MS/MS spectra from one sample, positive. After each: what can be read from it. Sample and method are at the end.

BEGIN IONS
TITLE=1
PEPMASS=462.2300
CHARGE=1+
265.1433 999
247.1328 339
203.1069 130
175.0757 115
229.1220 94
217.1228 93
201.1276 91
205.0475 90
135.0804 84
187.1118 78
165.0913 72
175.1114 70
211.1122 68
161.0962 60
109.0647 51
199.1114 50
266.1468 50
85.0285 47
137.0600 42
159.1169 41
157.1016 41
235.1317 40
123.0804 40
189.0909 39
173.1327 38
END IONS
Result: Likely formula C21H32O10 ([M+NH4]+, ion C21H36NO10+). (p = 0.99). Elutes at 1.6 min.
Peak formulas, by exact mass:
85.0285 C4H5O2+
109.0647 C7H9O+
135.0804 C9H11O+
137.0600 C8H9O2+
157.1016 C12H13+
159.1169 C12H15+
161.0962 C11H13O+
165.0913 C10H13O2+
175.0757 C11H11O2+
175.1114 C12H15O+
187.1118 C13H15O+
199.1114 C14H15O+
201.1276 C14H17O+
203.1069 C13H15O2+
211.1122 C15H15O+
217.1228 C14H17O2+
229.1220 C15H17O2+
247.1328 C15H19O3+
265.1433 C15H21O4+
Possible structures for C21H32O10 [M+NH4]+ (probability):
dihydrophaseic acid 4-O-glucoside, CC(C=CC1(O)C2(C)COC1(C)CC(OC1OC(CO)C(O)C(O)C1O)C2)=CC(=O)O (0.28)
CC1C2(OC3OC(CO)C(O)C(O)C3O)CC34CC(=O)OC3(CC(O)C4C)C1(C)CO2 (0.05)
not listed (0.67)

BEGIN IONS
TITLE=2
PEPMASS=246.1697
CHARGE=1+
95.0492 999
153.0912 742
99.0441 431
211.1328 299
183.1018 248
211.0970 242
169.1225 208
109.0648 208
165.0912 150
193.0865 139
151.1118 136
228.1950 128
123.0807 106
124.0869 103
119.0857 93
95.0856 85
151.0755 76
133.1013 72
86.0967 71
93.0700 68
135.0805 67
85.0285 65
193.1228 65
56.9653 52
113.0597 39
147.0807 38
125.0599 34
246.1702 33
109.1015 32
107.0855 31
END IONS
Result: Likely formula C12H20O4 ([M+NH4]+, ion C12H24NO4+). (p = 0.96). Elutes at 1.6 min.
Peak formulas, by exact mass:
85.0285 C4H5O2+
93.0700 C7H9+
95.0492 C6H7O+
95.0856 C7H11+
99.0441 C5H7O2+
109.0648 C7H9O+
119.0857 C9H11+
135.0805 C9H11O+
151.0755 C9H11O2+ loss of C3H13NO2
151.1118 C10H15O+ loss of C2H9NO3
153.0912 C9H13O2+ loss of C3H11NO2
165.0912 C10H13O2+ loss of C2H11NO2
169.1225 C10H17O2+ loss of C2H7NO2
183.1018 C10H15O3+ loss of C2H9NO
193.1228 C12H17O2+ loss of 2 H2O + NH3
211.1328 C12H19O3+ loss of H2O + NH3
246.1702 C12H24NO4+ precursor
Possible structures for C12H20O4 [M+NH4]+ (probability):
CC(=O)CCC(=O)CCCCCCC(=O)O (in silico) (0.11)
not listed (0.89)

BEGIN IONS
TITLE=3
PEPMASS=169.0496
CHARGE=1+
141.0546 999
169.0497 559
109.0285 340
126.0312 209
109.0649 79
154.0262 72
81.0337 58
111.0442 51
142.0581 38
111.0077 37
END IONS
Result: Composition C8H9O4+; not identified further. (p = 1.00). Elutes at 1.7 min.
Peak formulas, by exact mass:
81.0337 C5H5O+ loss of C3H4O3
109.0285 C6H5O2+ loss of C2H4O2
111.0442 C6H7O2+ loss of C2H2O2
126.0312 C6H6O3+•
141.0546 C7H9O3+ loss of CO
169.0497 C8H9O4+ precursor

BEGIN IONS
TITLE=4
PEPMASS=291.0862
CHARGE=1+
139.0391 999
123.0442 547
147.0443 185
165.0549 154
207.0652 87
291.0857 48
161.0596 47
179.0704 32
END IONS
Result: Level 2: epicatechin | C15H14O6 | [M+H]+ | Oc1cc(O)c2c(c1)OC(c1ccc(O)c(O)c1)C(O)C2 Ambiguous: 3`,4,4`,5,7-Pentahydroxyflavan (Oc1cc(O)c2c(c1)OC(c1ccc(O)c(O)c1)CC2O) fits too. Elutes at 1.7 min.
Peak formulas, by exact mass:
123.0442 C7H7O2+
139.0391 C7H7O3+
147.0443 C9H7O2+
161.0596 C10H9O2+
165.0549 C9H9O3+
179.0704 C10H11O3+
207.0652 C11H11O4+ loss of C4H4O2
291.0857 C15H15O6+ precursor

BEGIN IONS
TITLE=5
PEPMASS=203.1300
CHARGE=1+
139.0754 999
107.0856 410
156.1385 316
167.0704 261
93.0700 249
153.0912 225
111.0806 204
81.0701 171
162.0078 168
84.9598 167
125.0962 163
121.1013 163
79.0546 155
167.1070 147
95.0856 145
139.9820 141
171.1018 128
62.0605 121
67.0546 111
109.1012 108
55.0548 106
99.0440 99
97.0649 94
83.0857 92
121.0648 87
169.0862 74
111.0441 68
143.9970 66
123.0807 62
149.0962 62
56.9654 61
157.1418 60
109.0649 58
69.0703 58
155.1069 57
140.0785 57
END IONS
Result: Composition C10H19O4+; not identified further. (p = 0.91). Elutes at 1.7 min.
Peak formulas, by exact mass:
55.0548 C4H7+
67.0546 C5H7+
69.0703 C5H9+
79.0546 C6H7+
81.0701 C6H9+
83.0857 C6H11+
93.0700 C7H9+
95.0856 C7H11+
97.0649 C6H9O+
99.0440 C5H7O2+
107.0856 C8H11+ loss of C2H8O4
109.0649 C7H9O+ loss of C3H10O3
109.1012 C8H13+ loss of C2H6O4
111.0441 C6H7O2+ loss of C4H12O2
111.0806 C7H11O+ loss of C3H8O3
121.0648 C8H9O+ loss of C2H10O3
139.0754 C8H11O2+ loss of C2H8O2
149.0962 C10H13O+ loss of 3 H2O
153.0912 C9H13O2+ loss of CH6O2
155.1069 C9H15O2+ loss of CH4O2
167.1070 C10H15O2+ loss of 2 H2O
169.0862 C9H13O3+ loss of CH6O
171.1018 C9H15O3+ loss of CH4O

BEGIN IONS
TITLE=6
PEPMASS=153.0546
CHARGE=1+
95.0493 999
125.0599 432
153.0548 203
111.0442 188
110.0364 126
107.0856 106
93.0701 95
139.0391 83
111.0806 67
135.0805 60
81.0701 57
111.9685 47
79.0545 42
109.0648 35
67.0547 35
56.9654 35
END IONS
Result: Composition C8H9O3+; not identified further. Possibly formed in the source. (p = 1.00). Elutes at 1.7 min.
Peak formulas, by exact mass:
79.0545 C6H7+ loss of C2H2O3
81.0701 C6H9+ loss of C2O3
95.0493 C6H7O+ loss of C2H2O2
110.0364 C6H6O2+•
111.0442 C6H7O2+ loss of C2H2O
125.0599 C7H9O2+ loss of CO
139.0391 C7H7O3+ loss of CH2
153.0548 C8H9O3+ precursor

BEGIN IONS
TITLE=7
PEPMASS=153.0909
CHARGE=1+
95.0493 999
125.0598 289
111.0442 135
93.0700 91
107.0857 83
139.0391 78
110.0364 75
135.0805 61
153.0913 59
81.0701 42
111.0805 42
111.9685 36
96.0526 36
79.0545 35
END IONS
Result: Composition C9H13O2+; not identified further. (p = 1.00). Elutes at 1.7 min.
Peak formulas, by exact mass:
81.0701 C6H9+ loss of C3H4O2
93.0700 C7H9+ loss of C2H4O2
95.0493 C6H7O+ loss of C3H6O
107.0857 C8H11+ loss of CH2O2
111.0442 C6H7O2+ loss of C3H6
111.0805 C7H11O+ loss of C2H2O
125.0598 C7H9O2+ loss of C2H4
135.0805 C9H11O+ loss of H2O
153.0913 C9H13O2+ precursor

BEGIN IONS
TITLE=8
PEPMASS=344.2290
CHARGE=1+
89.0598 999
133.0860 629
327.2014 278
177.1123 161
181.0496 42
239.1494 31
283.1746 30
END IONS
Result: Best structure, with high confidence: heptaethylene glycol, OCCOCCOCCOCCOCCOCCOCCO (C14H30O8, [M+NH4]+). Class: Organooxygen compounds. (p = 0.96). Elutes at 1.8 min.
Peak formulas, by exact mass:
89.0598 C4H9O2+
177.1123 C8H17O4+
327.2014 C14H31O8+ loss of NH3
Possible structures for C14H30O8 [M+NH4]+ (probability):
heptaethylene glycol, OCCOCCOCCOCCOCCOCCOCCO (0.96)
not listed (0.04)

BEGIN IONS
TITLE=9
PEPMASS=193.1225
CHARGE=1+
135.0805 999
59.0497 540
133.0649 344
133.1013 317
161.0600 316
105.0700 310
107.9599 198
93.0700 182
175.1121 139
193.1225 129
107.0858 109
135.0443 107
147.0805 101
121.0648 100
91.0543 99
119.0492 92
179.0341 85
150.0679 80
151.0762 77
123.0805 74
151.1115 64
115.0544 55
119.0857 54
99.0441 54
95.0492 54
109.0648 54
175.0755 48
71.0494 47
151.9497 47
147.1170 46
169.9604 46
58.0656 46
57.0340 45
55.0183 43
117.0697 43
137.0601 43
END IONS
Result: Composition C12H17O2+; not identified further. (p = 1.00). Elutes at 1.8 min.
Peak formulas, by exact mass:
55.0183 C3H3O+
57.0340 C3H5O+
59.0497 C3H7O+
71.0494 C4H7O+
91.0543 C7H7+
93.0700 C7H9+
95.0492 C6H7O+ loss of C6H10O
99.0441 C5H7O2+ loss of C7H10
105.0700 C8H9+ loss of C4H8O2
107.0858 C8H11+ loss of C4H6O2
109.0648 C7H9O+ loss of C5H8O
115.0544 C9H7+ loss of C3H10O2
117.0697 C9H9+ loss of C3H8O2
119.0492 C8H7O+ loss of C4H10O
119.0857 C9H11+ loss of C3H6O2
121.0648 C8H9O+ loss of C4H8O
133.0649 C9H9O+ loss of C3H8O
135.0443 C8H7O2+ loss of C4H10
135.0805 C9H11O+ loss of C3H6O
137.0601 C8H9O2+ loss of C4H8
147.0805 C10H11O+ loss of C2H6O
147.1170 C11H15+ loss of CH2O2
151.0762 C9H11O2+ loss of C3H6
151.1115 C10H15O+ loss of C2H2O
175.1121 C12H15O+ loss of H2O
193.1225 C12H17O2+ precursor

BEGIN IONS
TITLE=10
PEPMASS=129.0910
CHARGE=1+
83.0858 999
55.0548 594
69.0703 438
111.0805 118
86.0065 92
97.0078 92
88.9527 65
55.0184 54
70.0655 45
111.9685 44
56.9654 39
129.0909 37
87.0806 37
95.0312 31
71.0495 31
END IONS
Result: Likely formula C7H12O2 ([M+H]+, ion C7H13O2+). (p = 0.92). Elutes at 1.8 min.
Peak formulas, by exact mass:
55.0184 C3H3O+ loss of C4H10O
55.0548 C4H7+ loss of C3H6O2
69.0703 C5H9+ loss of C2H4O2
83.0858 C6H11+ loss of CH2O2
111.0805 C7H11O+ loss of H2O
129.0909 C7H13O2+ precursor
Possible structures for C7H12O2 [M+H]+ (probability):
CCC1CCCC(=O)O1 (0.04)
4-butan-2-yloxetan-2-one, CCC(C)C1CC(=O)O1 (0.04)
CC1CCC(=O)OC1C (0.04)
not listed (0.88)

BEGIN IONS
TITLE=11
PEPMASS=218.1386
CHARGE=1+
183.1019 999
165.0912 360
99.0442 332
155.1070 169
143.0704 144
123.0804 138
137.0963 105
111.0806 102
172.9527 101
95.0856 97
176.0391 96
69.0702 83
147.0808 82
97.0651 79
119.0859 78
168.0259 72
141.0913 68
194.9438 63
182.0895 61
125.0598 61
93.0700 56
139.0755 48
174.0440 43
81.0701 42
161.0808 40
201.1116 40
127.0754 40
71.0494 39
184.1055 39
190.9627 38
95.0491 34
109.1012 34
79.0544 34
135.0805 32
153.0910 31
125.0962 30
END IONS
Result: Likely formula C10H16O4 ([M+NH4]+, ion C10H20NO4+). (p = 0.95). Elutes at 1.8 min.
Peak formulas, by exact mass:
69.0702 C5H9+
81.0701 C6H9+
93.0700 C7H9+
95.0856 C7H11+
97.0651 C6H9O+
99.0442 C5H7O2+
111.0806 C7H11O+
119.0859 C9H11+ loss of CH9NO4
125.0598 C7H9O2+ loss of C3H11NO2
137.0963 C9H13O+ loss of CH7NO3
139.0755 C8H11O2+ loss of C2H9NO2
141.0913 C8H13O2+ loss of C2H7NO2
143.0704 C7H11O3+ loss of C3H9NO
147.0808 C10H11O+ loss of H9NO3
155.1070 C9H15O2+ loss of CH5NO2
161.0808 C7H13O4+ loss of C3H7N
165.0912 C10H13O2+ loss of 2 H2O + NH3
183.1019 C10H15O3+ loss of H2O + NH3
Possible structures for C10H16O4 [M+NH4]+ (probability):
6,9-dioxo-decanoic acid, CC(=O)CCC(=O)CCCCC(=O)O (0.17)
not listed (0.83)

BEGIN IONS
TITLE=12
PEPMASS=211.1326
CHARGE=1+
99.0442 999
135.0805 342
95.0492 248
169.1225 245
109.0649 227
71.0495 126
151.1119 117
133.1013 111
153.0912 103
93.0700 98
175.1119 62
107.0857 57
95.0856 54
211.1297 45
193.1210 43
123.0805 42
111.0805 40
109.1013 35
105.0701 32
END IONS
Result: Composition C12H19O3+; not identified further. (p = 1.00). Elutes at 1.8 min.
Peak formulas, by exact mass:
71.0495 C4H7O+
93.0700 C7H9+
95.0492 C6H7O+
95.0856 C7H11+
99.0442 C5H7O2+
107.0857 C8H11+
109.0649 C7H9O+
135.0805 C9H11O+ loss of C3H8O2
151.1119 C10H15O+ loss of C2H4O2
153.0912 C9H13O2+ loss of C3H6O
169.1225 C10H17O2+ loss of C2H2O
175.1119 C12H15O+ loss of 2 H2O

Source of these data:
Species: Homo sapiens
MS platform: Q Exactive
Study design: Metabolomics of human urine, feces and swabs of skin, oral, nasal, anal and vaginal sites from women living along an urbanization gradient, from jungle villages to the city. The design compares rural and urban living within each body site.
Method: C18 positive ESI, Q Exactive
Clinical group: healthy
Extract: ethanol-water (9:1)
Material: arm skin
Title: Amerindians UrbanizationGradient
